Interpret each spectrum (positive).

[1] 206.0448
strong (>30%): 178.0499 [C9H8NO3+] 206.0448 [precursor]
medium (5-30%): 147.0441 [C9H7O2+]
weak (<5%): 132.0445 [C8H6NO+] 142.0350 154.0499
What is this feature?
Ion C10H8NO4+, likely [M+H]+ of C10H7NO4; structure open. (p = 0.99). Collision energy 27.5.
Possible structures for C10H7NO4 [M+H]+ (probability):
- xanthurenic acid, O=C(O)c1cc(O)c2cccc(O)c2n1: 0.30
- (8-hydroxy-4-oxo-1H-quinolin-2-yl) formate, O=COc1cc(=O)c2cccc(O)c2[nH]1: 0.05
- 6-hydroxykynurenic acid, O=C(O)c1cc(=O)c2cc(O)ccc2[nH]1: 0.05
- not listed: 0.60

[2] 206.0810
strong (>30%): 178.0498 [C9H8NO3+] 206.0811 [precursor]
medium (5-30%): 147.0441 [C9H7O2+] 174.0549 [C10H8NO2+]
weak (<5%): 119.0493 132.0444 [C8H6NO+] 144.0439 [C9H6NO+] 162.0303 191.0573
Which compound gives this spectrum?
The ion is C11H12NO3+. (p = 0.99). Collision energy 27.5.

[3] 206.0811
strong (>30%): 206.0812 [precursor]
medium (5-30%): 174.0549 [C10H8NO2+]
weak (<5%): 70.0658 116.0493 119.0189 142.0349 144.0443 [C9H6NO+] 146.0601 147.0442 [C9H7O2+] 162.0310 [C9H6O3+•] 191.0573 [C10H9NO3+•]
Which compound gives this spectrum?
Ion C11H12NO3+, likely [M+H]+ of C11H11NO3; structure open. (p = 0.94). Collision energy 27.5.
Possible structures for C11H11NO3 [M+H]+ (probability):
- COC1=NCCc2cc3c(cc21)OCO3 (in silico): 0.19
- COC(=N)C=Cc1ccc2c(c1)OCO2 (in silico): 0.03
- not listed: 0.78

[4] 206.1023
strong (>30%): 74.0608 [C3H8NO+] 86.0607 [C4H8NO+] 188.0918 [C8H14NO4+] 206.1022 [precursor]
medium (5-30%): 56.0504 [C3H6N+] 62.0610 [C2H8NO+] 97.0288 [C5H5O2+] 98.0607 [C5H8NO+] 103.0392 [C4H7O3+] 119.0186 124.0762 [C7H10NO+] 126.0549 [C6H8NO2+] 128.0710 [C6H10NO2+] 140.0705 [C7H10NO2+] 142.0353 142.0865 [C7H12NO2+] 158.0812 [C7H12NO3+] 170.0811 [C8H12NO3+]
weak (<5%): 69.0344 [C4H5O+] 81.0343 [C5H5O+] 84.0449 [C4H6NO+] 85.0290 [C4H5O2+] 100.0763 [C5H10NO+] 102.0553 [C4H8NO2+] 116.0705 [C5H10NO2+] 127.0389 [C6H7O3+] 137.0286 143.0576
Annotation?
The ion is C8H16NO5+. (p = 0.99). Collision energy 27.5.

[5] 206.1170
strong (>30%): 206.1175 [precursor]
medium (5-30%): 190.0862 [C11H12NO2+] 191.0940 [C11H13NO2+•]
weak (<5%): 145.0885 161.7967 162.0912 [C10H12NO+] 173.0838 177.0779
Identity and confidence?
Formula C12H15NO2, ion [M+H]+. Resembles Dehydrosalsolidine (COc1cc2c(cc1OC)C(C)=NCC2) but not peak for peak; possibly an isomer. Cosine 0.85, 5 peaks. Collision energy 27.5.

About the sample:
Study organism: Coptis chinensis
Mass spectrometer: Q Exactive
Project: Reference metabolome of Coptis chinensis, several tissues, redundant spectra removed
